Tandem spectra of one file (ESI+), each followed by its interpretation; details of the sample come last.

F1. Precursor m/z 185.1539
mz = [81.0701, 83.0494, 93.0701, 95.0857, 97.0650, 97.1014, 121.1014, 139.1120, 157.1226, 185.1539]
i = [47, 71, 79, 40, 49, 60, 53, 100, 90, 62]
ann = ["C6H9+ (loss of C5H12O2)", "C5H7O+ (loss of C6H14O)", "C7H9+ (loss of C4H12O2)", "C7H11+ (loss of C4H10O2)", "C6H9O+ (loss of C5H12O)", "C7H13+ (loss of C4H8O2)", "C9H13+ (loss of C2H8O2)", "C9H15O+ (loss of C2H6O)", "C9H17O2+ (loss of C2H4)", "C11H21O2+ (precursor)"]
Result: C11H21O2+; most likely C11H20O2 as [M+H]+. No structure assigned. Retention 12.0 min.

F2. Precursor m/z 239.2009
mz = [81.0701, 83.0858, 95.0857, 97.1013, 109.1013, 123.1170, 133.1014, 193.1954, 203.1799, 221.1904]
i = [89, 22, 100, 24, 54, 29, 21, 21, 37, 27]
ann = ["C6H9+ (loss of C9H18O2)", "C6H11+ (loss of C9H16O2)", "C7H11+ (loss of C8H16O2)", "C7H13+ (loss of C8H14O2)", "C8H13+ (loss of C7H14O2)", "C9H15+ (loss of C6H12O2)", "", "C14H25+ (loss of CH2O2)", "C15H23+ (loss of 2 H2O)", "C15H25O+ (loss of H2O)"]
Result: The ion is C15H27O2+. Retention 12.0 min.

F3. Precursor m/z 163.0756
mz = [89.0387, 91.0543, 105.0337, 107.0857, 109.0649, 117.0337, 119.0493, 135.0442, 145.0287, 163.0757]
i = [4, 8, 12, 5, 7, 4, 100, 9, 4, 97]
ann = ["C7H5+ (loss of C3H6O2)", "C7H7+ (loss of C3H4O2)", "C7H5O+ (loss of C3H6O)", "C8H11+ (loss of C2O2)", "C7H9O+ (loss of C3H2O)", "", "C8H7O+ (loss of C2H4O)", "C8H7O2+ (loss of C2H4)", "", "C10H11O2+ (precursor)"]
Result: The ion is C10H11O2+. Retention 12.0 min.

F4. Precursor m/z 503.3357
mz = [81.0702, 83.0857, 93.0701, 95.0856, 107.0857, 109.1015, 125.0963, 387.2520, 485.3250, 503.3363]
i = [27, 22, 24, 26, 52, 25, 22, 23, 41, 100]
ann = ["C6H9+", "C6H11+", "C7H9+", "C7H11+", "C8H11+", "C8H13+", "C8H13O+", "C24H35O4+ (loss of C6H12O2)", "C30H45O5+ (loss of H2O)", "C30H47O6+ (precursor)"]
Result: The ion is C30H47O6+. Retention 12.0 min.

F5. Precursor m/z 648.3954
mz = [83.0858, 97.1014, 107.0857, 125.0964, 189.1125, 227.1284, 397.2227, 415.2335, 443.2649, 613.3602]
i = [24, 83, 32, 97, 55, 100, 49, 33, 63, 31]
ann = ["C6H11+", "C7H13+", "C8H11+", "C8H13O+", "C9H17O4+", "C12H19O4+", "C21H33O7+", "C21H35O8+", "C23H39O8+", "C32H53O11+ (loss of H2O + NH3)"]
Result: C32H58NO12+; most likely C32H54O12 as [M+NH4]+. No structure assigned. Retention 12.1 min.

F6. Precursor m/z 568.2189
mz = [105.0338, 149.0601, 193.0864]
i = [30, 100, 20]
ann = ["C7H5O+", "C9H9O2+", "C11H13O3+"]
Result: C30H34NO10+; most likely C30H30O10 as [M+NH4]+. No structure assigned. Retention 12.1 min.
Ranked candidates for C30H30O10 [M+NH4]+: O=C(OCCOCCOC(=O)c1ccccc1C(=O)OCCOCCOC(=O)c1ccccc1)c1ccccc1 (in silico) (0.19); other (0.81)

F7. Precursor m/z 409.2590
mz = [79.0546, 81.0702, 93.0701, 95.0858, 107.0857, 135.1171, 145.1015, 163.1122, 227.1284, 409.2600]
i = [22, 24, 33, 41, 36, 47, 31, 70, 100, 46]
ann = ["C6H7+", "C6H9+", "C7H9+", "C7H11+", "C8H11+", "C10H15+", "C11H13+", "C11H15O+", "C12H19O4+ (loss of C11H18O2)", "C23H37O6+ (precursor)"]
Result: Formula only (level 4): C23H36O6, [M+H]+. Retention 12.1 min.

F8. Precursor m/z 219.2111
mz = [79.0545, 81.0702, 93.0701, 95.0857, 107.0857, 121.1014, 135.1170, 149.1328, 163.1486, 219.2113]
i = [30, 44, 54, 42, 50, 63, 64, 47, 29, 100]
ann = ["C6H7+ (loss of C10H20)", "C6H9+ (loss of C10H18)", "C7H9+ (loss of C9H18)", "C7H11+ (loss of C9H16)", "C8H11+ (loss of C8H16)", "C9H13+ (loss of C7H14)", "C10H15+ (loss of C6H12)", "C11H17+ (loss of C5H10)", "C12H19+ (loss of C4H8)", "C16H27+ (precursor)"]
Result: The ion is C16H27+. Retention 12.2 min.

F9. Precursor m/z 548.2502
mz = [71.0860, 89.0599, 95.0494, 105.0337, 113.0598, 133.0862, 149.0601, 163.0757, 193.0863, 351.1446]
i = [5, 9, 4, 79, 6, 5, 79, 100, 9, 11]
ann = ["C5H11+", "C4H9O2+", "C6H7O+", "C7H5O+", "C6H9O2+", "C6H13O3+", "C9H9O2+", "C10H11O2+", "C11H13O3+", "C18H23O7+ (loss of C10H15NO3)"]
Result: C28H38NO10+; most likely C28H34O10 as [M+NH4]+. No structure assigned. Retention 12.2 min.

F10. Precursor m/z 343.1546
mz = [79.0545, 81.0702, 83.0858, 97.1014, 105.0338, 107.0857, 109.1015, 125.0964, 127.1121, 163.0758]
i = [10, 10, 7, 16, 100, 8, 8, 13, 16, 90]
ann = ["C6H7+", "C6H9+", "C6H11+", "C7H13+", "C7H5O+", "C8H11+", "C8H13+", "C8H13O+", "C8H15O+", "C10H11O2+ (loss of C10H12O3)"]
Result: The ion is C20H23O5+. Retention 12.5 min.

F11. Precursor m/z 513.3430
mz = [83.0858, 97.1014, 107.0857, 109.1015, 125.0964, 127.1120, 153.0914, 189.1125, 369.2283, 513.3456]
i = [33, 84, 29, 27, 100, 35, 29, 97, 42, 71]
ann = ["C6H11+", "C7H13+", "C8H11+", "C8H13+", "C8H13O+", "C8H15O+", "C9H13O2+", "C9H17O4+", "C20H33O6+ (loss of C8H16O2)", "C28H49O8+ (precursor)"]
Result: The ion is C28H49O8+. This ion alone may not settle the call. Retention 12.6 min.

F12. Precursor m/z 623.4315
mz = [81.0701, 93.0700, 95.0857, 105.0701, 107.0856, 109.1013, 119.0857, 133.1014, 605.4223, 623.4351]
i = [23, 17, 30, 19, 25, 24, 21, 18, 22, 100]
ann = ["C6H9+", "C7H9+", "C7H11+", "C8H9+", "C8H11+", "C8H13+", "C9H11+", "C10H13+", "C39H57O5+ (loss of H2O)", "C39H59O6+ (precursor)"]
Result: Best ion formula, uncertain: C39H59O6+. Retention 12.9 min.

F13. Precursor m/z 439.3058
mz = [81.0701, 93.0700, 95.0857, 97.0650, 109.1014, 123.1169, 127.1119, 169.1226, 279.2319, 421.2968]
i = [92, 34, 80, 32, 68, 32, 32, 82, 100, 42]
ann = ["C6H9+", "C7H9+", "C7H11+", "C6H9O+", "C8H13+", "C9H15+", "C8H15O+", "C10H17O2+", "C18H31O2+ (loss of C7H12O4)", "C25H41O5+ (loss of H2O)"]
Result: Best ion formula, uncertain: C25H43O6+. This ion alone may not settle the call. Retention 12.9 min.

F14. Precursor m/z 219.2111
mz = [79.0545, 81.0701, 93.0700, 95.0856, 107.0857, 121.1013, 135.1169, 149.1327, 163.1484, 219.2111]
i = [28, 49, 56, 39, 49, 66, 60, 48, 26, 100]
ann = ["C6H7+ (loss of C10H20)", "C6H9+ (loss of C10H18)", "C7H9+ (loss of C9H18)", "C7H11+ (loss of C9H16)", "C8H11+ (loss of C8H16)", "C9H13+ (loss of C7H14)", "C10H15+ (loss of C6H12)", "C11H17+ (loss of C5H10)", "C12H19+ (loss of C4H8)", "C16H27+ (precursor)"]
Result: The ion is C16H27+. Retention 12.9 min.

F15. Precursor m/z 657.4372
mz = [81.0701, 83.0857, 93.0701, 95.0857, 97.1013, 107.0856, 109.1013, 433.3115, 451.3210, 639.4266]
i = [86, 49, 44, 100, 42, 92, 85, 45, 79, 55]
ann = ["C6H9+", "C6H11+", "C7H9+", "C7H11+", "C7H13+", "C8H11+", "C8H13+", "C30H41O2+", "C30H43O3+", "C39H59O7+ (loss of H2O)"]
Result: Formula C39H60O8 ([M+H]+), rings plus double bonds: 10. No structure assigned. Retention 12.9 min.

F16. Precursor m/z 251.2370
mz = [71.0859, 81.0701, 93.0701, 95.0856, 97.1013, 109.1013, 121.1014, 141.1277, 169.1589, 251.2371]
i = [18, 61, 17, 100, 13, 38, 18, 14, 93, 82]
ann = ["C5H11+ (loss of C12H20O)", "C6H9+ (loss of C11H22O)", "C7H9+ (loss of C10H22O)", "C7H11+ (loss of C10H20O)", "C7H13+ (loss of C10H18O)", "C8H13+ (loss of C9H18O)", "C9H13+ (loss of C8H18O)", "C9H17O+ (loss of C8H14)", "C11H21O+ (loss of C6H10)", "C17H31O+ (precursor)"]
Result: The ion is C17H31O+. Class: Organooxygen compounds. Retention 12.9 min.

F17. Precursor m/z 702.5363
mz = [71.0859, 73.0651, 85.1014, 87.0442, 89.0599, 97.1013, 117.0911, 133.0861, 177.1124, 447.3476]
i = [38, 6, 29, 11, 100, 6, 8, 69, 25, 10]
ann = ["C5H11+", "C4H9O+", "C6H13+", "C4H7O2+", "C4H9O2+", "C7H13+", "C6H13O2+", "C6H13O3+", "C8H17O4+", ""]
Result: C35H76NO12+; most likely C35H72O12 as [M+NH4]+. No structure assigned. Retention 13.0 min.
Ranked candidates for C35H72O12 [M+NH4]+: CCCCCCCCCCCCCOCCOCCOCCOCCOCCOCCOCCOCCOCCOCCOCCO (0.30); CC(C)CCCCCCCCCCOCCOCCOCCOCCOCCOCCOCCOCCOCCOCCOCCO (0.08); other (0.62)

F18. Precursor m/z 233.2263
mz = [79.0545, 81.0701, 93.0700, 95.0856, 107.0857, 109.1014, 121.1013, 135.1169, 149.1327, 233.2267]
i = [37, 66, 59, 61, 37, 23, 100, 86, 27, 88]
ann = ["C6H7+ (loss of C11H22)", "C6H9+ (loss of C11H20)", "C7H9+ (loss of C10H20)", "C7H11+ (loss of C10H18)", "C8H11+ (loss of C9H18)", "C8H13+ (loss of C9H16)", "C9H13+ (loss of C8H16)", "C10H15+ (loss of C7H14)", "C11H17+ (loss of C6H12)", "C17H29+ (precursor)"]
Result: The ion is C17H29+. Retention 13.1 min.

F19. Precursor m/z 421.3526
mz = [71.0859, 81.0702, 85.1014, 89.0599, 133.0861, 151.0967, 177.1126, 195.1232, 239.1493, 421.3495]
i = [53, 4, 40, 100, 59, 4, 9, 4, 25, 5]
ann = ["C5H11+", "", "C6H13+", "", "", "C6H15O4+", "", "C8H19O5+", "C10H23O6+ (loss of C13H26)", "C23H49O6+ (precursor)"]
Result: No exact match. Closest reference: Laureth-5, CCCCCCCCCCCCOCCOCCOCCOCCOCCO ([M+H]+ 407.3367), shifted by +14.0157 (+CH2). Ion C23H49O6+, neutral C23H48O6. Probably one more CH2 (methylated form or homolog); the site is not known. Treat the relationship as a lead only. Retention 13.2 min.

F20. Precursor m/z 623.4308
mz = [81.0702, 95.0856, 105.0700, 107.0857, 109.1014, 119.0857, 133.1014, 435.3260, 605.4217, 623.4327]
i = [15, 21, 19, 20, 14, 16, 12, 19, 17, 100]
ann = ["C6H9+", "C7H11+", "C8H9+", "C8H11+", "C8H13+", "C9H11+", "C10H13+", "C30H43O2+ (loss of C9H16O4)", "C39H57O5+ (loss of H2O)", "C39H59O6+ (precursor)"]
Result: The ion is C39H59O6+. Retention 13.3 min.

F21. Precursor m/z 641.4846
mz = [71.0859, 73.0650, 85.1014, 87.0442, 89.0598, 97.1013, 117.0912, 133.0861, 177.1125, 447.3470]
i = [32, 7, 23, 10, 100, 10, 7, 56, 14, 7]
ann = ["C5H11+", "C4H9O+", "C6H13+", "C4H7O2+", "C4H9O2+", "C7H13+", "C6H13O2+", "C6H13O3+", "C8H17O4+", ""]
Result: C33H69O11+; most likely C33H68O11 as [M+H]+. No structure assigned. Retention 13.4 min.
Ranked candidates for C33H68O11 [M+H]+: C13-Alcohol-10-ethoxylate, CCCCCCCCCCCCCOCCOCCOCCOCCOCCOCCOCCOCCOCCOCCO (0.30); CC(C)CCCCCCCCCCOCCOCCOCCOCCOCCOCCOCCOCCOCCOCCO (0.07); other (0.63)

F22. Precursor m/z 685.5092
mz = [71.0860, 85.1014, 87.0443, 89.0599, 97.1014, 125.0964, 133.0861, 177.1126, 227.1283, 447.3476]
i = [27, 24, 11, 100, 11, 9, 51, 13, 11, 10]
ann = ["C5H11+", "C6H13+", "C4H7O2+", "C4H9O2+", "C7H13+", "C8H13O+", "C6H13O3+", "C8H17O4+", "C12H19O4+", ""]
Result: C35H73O12+; most likely C35H72O12 as [M+H]+. No structure assigned. Retention 13.4 min.
Ranked candidates for C35H72O12 [M+H]+: CCCCCCCCCCCCCOCCOCCOCCOCCOCCOCCOCCOCCOCCOCCOCCO (0.30); CC(C)CCCCCCCCCCOCCOCCOCCOCCOCCOCCOCCOCCOCCOCCOCCO (0.09); CCCCCCC(C)CCCCCOCCOCCOCCOCCOCCOCCOCCOCCOCCOCCOCCO (in silico) (0.03); other (0.58)

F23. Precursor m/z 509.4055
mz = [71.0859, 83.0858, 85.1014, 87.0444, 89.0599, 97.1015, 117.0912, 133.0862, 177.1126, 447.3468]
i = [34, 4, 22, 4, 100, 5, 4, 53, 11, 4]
ann = ["C5H11+", "C6H11+", "C6H13+", "C4H7O2+", "", "C7H13+", "", "", "", ""]
Result: C27H57O8+; most likely C27H56O8 as [M+H]+. No structure assigned. Retention 13.5 min.
Ranked candidates for C27H56O8 [M+H]+: CCCCCCCCCCCCCOCCOCCOCCOCCOCCOCCOCCO (0.30); CC(C)CCCCCCCCCCOCCOCCOCCOCCOCCOCCOCCO (0.10); other (0.60)

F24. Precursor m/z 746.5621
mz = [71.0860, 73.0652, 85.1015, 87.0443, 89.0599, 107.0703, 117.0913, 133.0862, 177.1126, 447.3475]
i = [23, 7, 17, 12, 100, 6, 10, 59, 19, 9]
ann = ["C5H11+", "C4H9O+", "C6H13+", "C4H7O2+", "C4H9O2+", "C4H11O3+", "C6H13O2+", "C6H13O3+", "C8H17O4+", ""]
Result: C37H80NO13+; most likely C37H76O13 as [M+NH4]+. No structure assigned. Retention 13.6 min.
Ranked candidates for C37H76O13 [M+NH4]+: CCCCCCCCCCCCCOCCOCCOCCOCCOCCOCCOCCOCCOCCOCCOCCOCCO (0.30); CC(C)CCCCCCCCCCOCCOCCOCCOCCOCCOCCOCCOCCOCCOCCOCCOCCO (0.06); other (0.64)

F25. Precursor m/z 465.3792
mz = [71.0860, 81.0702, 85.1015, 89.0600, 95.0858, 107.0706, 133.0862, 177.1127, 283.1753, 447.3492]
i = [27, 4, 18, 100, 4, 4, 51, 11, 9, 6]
ann = ["C5H11+", "", "C6H13+", "", "C7H11+", "C4H11O3+", "", "", "C12H27O7+ (loss of C13H26)", ""]
Result: C25H53O7+; most likely C25H52O7 as [M+H]+. No structure assigned. Retention 13.6 min.
Ranked candidates for C25H52O7 [M+H]+: CCCCCCCCCCCCCOCCOCCOCCOCCOCCOCCO (0.30); CC(C)CCCCCCCCCCOCCOCCOCCOCCOCCOCCO (0.05); other (0.65)

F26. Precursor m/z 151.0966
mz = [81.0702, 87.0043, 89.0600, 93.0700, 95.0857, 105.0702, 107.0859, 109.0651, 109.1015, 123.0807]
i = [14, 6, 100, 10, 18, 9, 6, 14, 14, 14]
ann = ["", "", "C4H9O2+ (loss of C2H6O2)", "", "", "", "", "", "", ""]
Result: The ion is C6H15O4+. Possibly formed in the source. Retention 13.6 min.

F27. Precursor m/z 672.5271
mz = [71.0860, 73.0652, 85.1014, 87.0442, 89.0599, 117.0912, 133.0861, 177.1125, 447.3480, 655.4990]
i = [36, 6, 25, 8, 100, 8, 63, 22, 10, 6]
ann = ["C5H11+", "C4H9O+", "C6H13+", "C4H7O2+", "C4H9O2+", "C6H13O2+", "C6H13O3+", "C8H17O4+", "", "C34H71O11+ (loss of NH3)"]
Result: C34H74NO11+; most likely C34H70O11 as [M+NH4]+. No structure assigned. Class: Organooxygen compounds. Retention 13.8 min.
Ranked candidates for C34H70O11 [M+NH4]+: CCCCCCCCCCCCCCOCCOCCOCCOCCOCCOCCOCCOCCOCCOCCO (0.50); other (0.50)

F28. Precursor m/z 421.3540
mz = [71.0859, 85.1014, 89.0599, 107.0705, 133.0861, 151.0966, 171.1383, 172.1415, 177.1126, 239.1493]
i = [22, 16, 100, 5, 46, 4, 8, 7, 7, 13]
ann = ["C5H11+", "C6H13+", "", "C4H11O3+", "", "", "C10H19O2+", "", "", "C10H23O6+ (loss of C13H26)"]
Result: C23H49O6+; most likely C23H48O6 as [M+H]+. No structure assigned. Retention 13.8 min.
Ranked candidates for C23H48O6 [M+H]+: 2-[2-[2-[2-(2-tridecoxyethoxy)ethoxy]ethoxy]ethoxy]ethanol, CCCCCCCCCCCCCOCCOCCOCCOCCOCCO (0.30); CCCCCCC(C)CCCCCOCCOCCOCCOCCOCCO (in silico) (0.03); other (0.67)

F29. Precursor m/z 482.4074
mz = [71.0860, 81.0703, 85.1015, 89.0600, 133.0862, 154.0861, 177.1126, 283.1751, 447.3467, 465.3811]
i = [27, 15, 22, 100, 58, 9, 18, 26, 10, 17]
ann = ["C5H11+", "C6H9+", "C6H13+", "", "", "C8H12NO2+", "", "C12H27O7+ (loss of C13H29N)", "", "C25H53O7+ (loss of NH3)"]
Result: C25H56NO7+; most likely C25H52O7 as [M+NH4]+. No structure assigned. Retention 13.9 min.
Ranked candidates for C25H52O7 [M+NH4]+: CCCCCCCCCCCCCOCCOCCOCCOCCOCCOCCO (0.30); CC(C)CCCCCCCCCCOCCOCCOCCOCCOCCOCCO (0.11); other (0.59)

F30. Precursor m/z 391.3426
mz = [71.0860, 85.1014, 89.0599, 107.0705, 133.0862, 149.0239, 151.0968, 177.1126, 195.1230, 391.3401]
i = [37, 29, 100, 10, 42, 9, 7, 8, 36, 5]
ann = ["C5H11+", "C6H13+", "", "C4H11O3+", "", "", "C6H15O4+", "", "C8H19O5+ (loss of C14H28)", "C22H47O5+ (precursor)"]
Result: The ion is C22H47O5+. Class: Organooxygen compounds. Retention 14.0 min.

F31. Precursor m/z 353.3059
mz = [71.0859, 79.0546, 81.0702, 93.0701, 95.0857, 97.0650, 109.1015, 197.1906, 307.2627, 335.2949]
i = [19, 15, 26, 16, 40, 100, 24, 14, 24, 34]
ann = ["C5H11+", "C6H7+", "C6H9+", "C7H9+", "C7H11+", "C6H9O+", "C8H13+", "C13H25O+ (loss of C9H16O2)", "C20H35O2+ (loss of C2H6O)", "C22H39O2+ (loss of H2O)"]
Result: The ion is C22H41O3+. Retention 14.0 min.

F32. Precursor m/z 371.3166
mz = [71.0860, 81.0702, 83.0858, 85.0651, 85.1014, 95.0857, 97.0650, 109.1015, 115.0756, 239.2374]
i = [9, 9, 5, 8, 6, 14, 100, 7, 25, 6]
ann = ["C5H11+", "C6H9+", "C6H11+", "C5H9O+", "C6H13+", "C7H11+", "C6H9O+", "C8H13+", "C6H11O2+", "C16H31O+ (loss of C6H12O3)"]
Result: Best ion formula, uncertain: C22H43O4+. This ion alone may not settle the call. Retention 14.1 min.

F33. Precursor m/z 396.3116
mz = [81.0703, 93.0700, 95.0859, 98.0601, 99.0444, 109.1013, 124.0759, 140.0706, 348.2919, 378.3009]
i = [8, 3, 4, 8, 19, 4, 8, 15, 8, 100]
ann = ["C6H9+", "", "", "C5H8NO+", "C5H7O2+", "", "C7H10NO+", "C7H10NO2+", "C22H38NO2+ (loss of CH4O2)", "C23H40NO3+ (loss of H2O)"]
Result: The ion is C23H42NO4+. Retention 14.2 min.

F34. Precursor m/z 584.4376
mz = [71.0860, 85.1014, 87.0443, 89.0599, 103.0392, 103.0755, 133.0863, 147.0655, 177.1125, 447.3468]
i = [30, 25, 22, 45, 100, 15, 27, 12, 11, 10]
ann = ["C5H11+", "C6H13+", "C4H7O2+", "C4H9O2+", "C4H7O3+", "C5H11O2+", "C6H13O3+", "C6H11O4+", "C8H17O4+", ""]
Result: C29H62NO10+; most likely C29H58O10 as [M+NH4]+. No structure assigned. Class: Carboxylic acids and derivatives. Retention 14.3 min.
Ranked candidates for C29H58O10 [M+NH4]+: CCCCCCCCCCCCCOCCOCCOCCOCCOCCOCCOCCOCC(=O)O (0.50); other (0.50)

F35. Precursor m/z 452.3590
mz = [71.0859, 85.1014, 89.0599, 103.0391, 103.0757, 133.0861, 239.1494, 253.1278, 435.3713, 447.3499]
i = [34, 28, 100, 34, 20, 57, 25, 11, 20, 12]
ann = ["C5H11+", "C6H13+", "C4H9O2+", "C4H7O3+", "C5H11O2+", "C6H13O3+", "C10H23O6+", "C10H21O7+ (loss of C13H29N)", "", ""]
Result: C23H50NO7+; most likely C23H46O7 as [M+NH4]+. No structure assigned. Retention 14.3 min.
Ranked candidates for C23H46O7 [M+NH4]+: CCCCCCCCCCCCCOCCOCCOCCOCCOCC(=O)O (0.30); CCCCCCCCCCCCCOC(=O)COCCOCCOCCOCCO (0.18); other (0.52)

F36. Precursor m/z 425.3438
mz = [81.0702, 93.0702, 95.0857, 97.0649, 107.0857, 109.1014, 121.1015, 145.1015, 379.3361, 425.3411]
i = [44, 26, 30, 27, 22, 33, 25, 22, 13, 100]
ann = ["C6H9+", "C7H9+", "C7H11+", "C6H9O+", "C8H11+", "C8H13+", "C9H13+", "C11H13+", "C28H43+ (loss of CH2O2)", "C29H45O2+ (precursor)"]
Result: The ion is C29H45O2+. Retention 14.4 min.

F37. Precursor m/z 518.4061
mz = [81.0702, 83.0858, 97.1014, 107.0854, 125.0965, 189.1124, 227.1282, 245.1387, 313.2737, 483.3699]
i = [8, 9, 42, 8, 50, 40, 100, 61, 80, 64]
ann = ["C6H9+", "C6H11+", "C7H13+", "C8H11+", "C8H13O+", "C9H17O4+", "C12H19O4+", "C12H21O5+", "C19H37O3+", "C28H51O6+ (loss of H2O + NH3)"]
Result: The ion is C28H56NO7+. Retention 14.6 min.

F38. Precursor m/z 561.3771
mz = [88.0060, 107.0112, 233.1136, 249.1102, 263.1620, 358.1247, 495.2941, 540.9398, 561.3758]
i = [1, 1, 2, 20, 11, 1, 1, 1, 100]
ann = ["", "C4H4NaO2+", "", "C12H18NaO4+", "C14H24NaO3+", "", "", "", "C31H54NaO7+ (precursor)"]
Result: C31H54NaO7+; most likely C31H54O7 as [M+Na]+. No structure assigned. This ion alone may not settle the call. Retention 14.6 min.

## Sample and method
Organism or sample type: Solanum lycopersicum
Instrument: Q Exactive
Sample: material: Core; method: Scherzo column, positive ESI, Q Exactive; extract: methanol-water (1:1)
Data set: Tomato Endophyte Positive Mode
